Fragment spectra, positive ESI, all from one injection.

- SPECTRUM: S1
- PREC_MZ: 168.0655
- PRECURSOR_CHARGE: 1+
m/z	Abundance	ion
116.967	46
122.060	56	C7H8NO+ loss of CH2O2
130.982	103
132.045	113	C8H6NO+ loss of 2 H2O
144.998	145
150.055	999	C8H8NO2+ loss of H2O
168.065	87	C8H10NO3+ precursor
END
C8H10NO3+; most likely C8H9NO3 as [M+H]+. No structure assigned. Estimated probability 0.89. Observed at 43 s.

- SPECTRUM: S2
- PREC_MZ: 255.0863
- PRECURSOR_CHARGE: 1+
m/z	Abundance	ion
55.058	54
63.932	49
101.023	57	C4H5O3+
127.039	999	C6H7O3+
129.055	248	C6H9O3+
191.071	64	C11H11O3+ loss of CH2O2 + H2O
END
The ion is C12H15O6+. Estimated probability 0.99. Observed at 44 s.

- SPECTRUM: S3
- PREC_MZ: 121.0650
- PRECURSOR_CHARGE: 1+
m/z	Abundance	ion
53.039	76	C4H5+ loss of C4H4O
65.039	30	C5H5+ loss of C3H4O
79.055	24	C6H7+ loss of C2H2O
79.950	30
91.055	436	C7H7+ loss of CH2O
93.070	519	C7H9+ loss of CO
95.049	278	C6H7O+ loss of C2H2
103.055	587	C8H7+ loss of H2O
105.045	85
115.970	94
119.147	21
121.065	999	C8H9O+ precursor
END
The ion is C8H9O+. Estimated probability 1.00. Observed at 47 s.

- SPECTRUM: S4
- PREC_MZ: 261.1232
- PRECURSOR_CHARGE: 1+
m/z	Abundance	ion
70.066	999	C4H8N+ pyrrolinium (proline/pyrrolidine immonium)
91.055	24
98.060	238	C5H8NO+
101.071	22
107.049	375	C7H7O+ hydroxybenzyl
113.071	56	C5H9N2O+
113.108	22
119.050	41	C8H7O+
136.076	996	C8H10NO+ tyrosine immonium
141.102	45
147.044	56	C9H7O2+
154.074	101	C7H10N2O2+•
155.082	192	C7H11N2O2+ (*C1N=C(O)C2CCCN2C1=O)
169.134	85
188.107	31	C12H14NO+ loss of C2H3NO2
197.128	623
233.129	74	C13H17N2O2+ loss of CO
261.123	440	C14H17N2O3+ precursor
END
Neutral formula C14H16N2O3 ([M+H]+); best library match cyclo(tyrosyl-prolyl), SMILES N12CCCC1C(O)=NC(Cc1ccc(O)cc1)C2=O. Compound class: Organic acids and derivatives > Carboxylic acids and derivatives. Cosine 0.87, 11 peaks. Observed at 47 s.

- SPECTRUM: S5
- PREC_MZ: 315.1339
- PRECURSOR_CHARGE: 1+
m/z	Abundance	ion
74.097	68	C4H12N+
97.074	57
185.070	138
211.087	164	C13H11N2O+
239.080	180
247.086	86	C16H11N2O+ loss of CH8O3
283.108	999	C16H15N2O3+ loss of CH4O
END
C17H19N2O4+; most likely C17H18N2O4 as [M+H]+. No structure assigned. Class: Harmala alkaloids. Estimated probability 0.98. Observed at 50 s.
Structure candidates for C17H18N2O4 [M+H]+, most likely first: COC(CC(=O)c1nccc2c1[nH]c1ccccc12)C(O)CO (in silico), p=18%; something else, p=82%

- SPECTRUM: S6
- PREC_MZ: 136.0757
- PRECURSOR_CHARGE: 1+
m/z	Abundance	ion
91.055	999	C7H7+ loss of CH3NO
109.011	21
130.982	25
136.076	142	C8H10NO+ precursor
END
The ion is C8H10NO+. Possibly formed in the source. Estimated probability 1.00. Observed at 51 s.

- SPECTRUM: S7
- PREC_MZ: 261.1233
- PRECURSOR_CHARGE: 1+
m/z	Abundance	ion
70.066	919	C4H8N+ pyrrolinium (proline/pyrrolidine immonium)
91.055	21
98.060	208	C5H8NO+
107.049	371	C7H7O+ hydroxybenzyl
113.071	58	C5H9N2O+
119.049	33	C8H7O+
136.076	999	C8H10NO+ tyrosine immonium
147.044	49	C9H7O2+
154.074	93
155.082	192	C7H11N2O2+ (*C1N=C(O)C2CCCN2C1=O)
169.134	29
188.107	33	C12H14NO+ loss of C2H3NO2
197.129	204
233.128	75	C13H17N2O2+ loss of CO
261.123	443	C14H17N2O3+ precursor
END
Neutral formula C14H16N2O3 ([M+H]+); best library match cyclo(tyrosyl-prolyl), SMILES O=C1C(Cc2ccc(O)cc2)N=C(O)C2CCCN12. (Organic acids and derivatives > Carboxylic acids and derivatives). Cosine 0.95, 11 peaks. Observed at 52 s.

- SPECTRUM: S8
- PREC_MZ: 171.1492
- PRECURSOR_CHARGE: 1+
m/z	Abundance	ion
55.055	599	C4H7+
55.894	20
69.070	28
72.045	831	C3H6NO+ loss of C6H13N
72.081	34
73.065	63	C4H9O+ loss of C5H10N2
83.086	275	C6H11+ loss of C3H8N2O
86.097	29
89.071	999	C3H9N2O+ loss of C6H10
92.050	25
97.065	25
100.112	70	C6H14N+ loss of C3H5NO
107.085	24
117.018	445
126.092	23
153.055	31
153.073	41
171.149	873	C9H19N2O+ precursor
END
C9H19N2O+; most likely C9H18N2O as [M+H]+. No structure assigned. Estimated probability 0.95. Observed at 53 s.
Structure candidates for C9H18N2O [M+H]+, most likely first: 3-Cyclohexyl-1,1-dimethylurea, CN(C)C(=O)NC1CCCCC1, p=32%; something else, p=68%

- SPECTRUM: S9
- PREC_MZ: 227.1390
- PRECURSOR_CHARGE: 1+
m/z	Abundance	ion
72.045	43	C3H6NO+
86.061	164	C4H8NO+
86.097	999	C5H12N+
94.877	35
97.065	46	C6H9O+
114.055	169	C5H8NO2+
114.092	134	C6H12NO+
154.123	45	C9H16NO+ loss of C2H3NO2
181.134	79	C10H17N2O+ loss of CH2O2
191.118	44	C11H15N2O+ loss of 2 H2O
209.129	48	C11H17N2O2+ loss of H2O
220.863	141
227.139	409	C11H19N2O3+ precursor
END
C11H19N2O3+; most likely C11H18N2O3 as [M+H]+. No structure assigned. Class: Carboxylic acids and derivatives. Estimated probability 0.82. Observed at 53 s.
Structure candidates for C11H18N2O3 [M+H]+, most likely first: cyclo(L-Leu-L-4-Hyp), CC(C)CC1NC(=O)C2CC(O)CN2C1=O, p=15%; CC(C)CC1NC(=O)C2C(O)CCN2C1=O, p=11%; CCC(C)C1NC(=O)C2CC(O)CN2C1=O, p=6%; CCC(C)C1NC(=O)C2C(O)CCN2C1=O, p=4%; CC(C)CC1N=C(O)C2CCC(O)N2C1=O, p=3%; something else, p=61%

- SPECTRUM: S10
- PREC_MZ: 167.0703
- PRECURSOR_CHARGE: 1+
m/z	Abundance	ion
70.066	55
79.055	69	C6H7+ loss of C3H4O3
91.055	52	C7H7+ loss of C2H4O3
93.070	160	C7H9+ loss of C2H2O3
95.049	65	C6H7O+ loss of C3H4O2
97.065	141	C6H9O+ loss of C3H2O2
107.050	49	C7H7O+ loss of C2H4O2
111.081	52	C7H11O+ loss of C2O2
116.967	100
121.065	192	C8H9O+ loss of CH2O2
121.101	46
122.068	84
123.044	86	C7H7O2+ loss of C2H4O
124.053	68	C7H8O2+•
125.060	60	C7H9O2+ loss of C2H2O
139.075	71	C8H11O2+ loss of CO
139.123	98
139.982	56
149.024	132
149.060	114	C9H9O2+ loss of H2O
151.187	52
167.070	999	C9H11O3+ precursor
END
Formula only (level 4): ion C9H11O3+; adduct uncertain. Observed at 54 s.

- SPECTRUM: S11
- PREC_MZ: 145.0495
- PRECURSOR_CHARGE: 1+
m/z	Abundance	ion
53.039	83	C4H5+ loss of C2H4O4
55.019	28
57.034	33
59.941	28
71.050	370	C4H7O+ loss of C2H2O3
81.034	129	C5H5O+ loss of CH2O2 + H2O
85.029	47	C4H5O2+ loss of C2H4O2
99.044	999	C5H7O2+ loss of CH2O2
100.112	55
118.978	21
122.019	58
127.039	193	C6H7O3+ loss of H2O
145.050	131	C6H9O4+ precursor
END
The ion is C6H9O4+. Possibly formed in the source. Estimated probability 1.00. Observed at 55 s.

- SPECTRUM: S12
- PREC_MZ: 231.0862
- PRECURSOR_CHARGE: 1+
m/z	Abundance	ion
55.055	288	C4H7+
73.065	999	C4H9O+
91.055	80	C7H7+
101.060	590	C5H9O2+
103.040	295	C4H7O3+
105.909	51
115.076	66	C6H11O2+
146.059	52
171.065	165	C8H11O4+ loss of C2H4O2
END
Tentative composition C10H15O6+. Estimated probability 0.81. Observed at 56 s.

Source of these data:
Listed for the study as a whole: Botrytis cinerea, Bacillus subtilis
Mass spectrometer: Q Exactive HF
Sample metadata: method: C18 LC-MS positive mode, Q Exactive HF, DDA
Project: Botrytis-Bacillus - Interaction
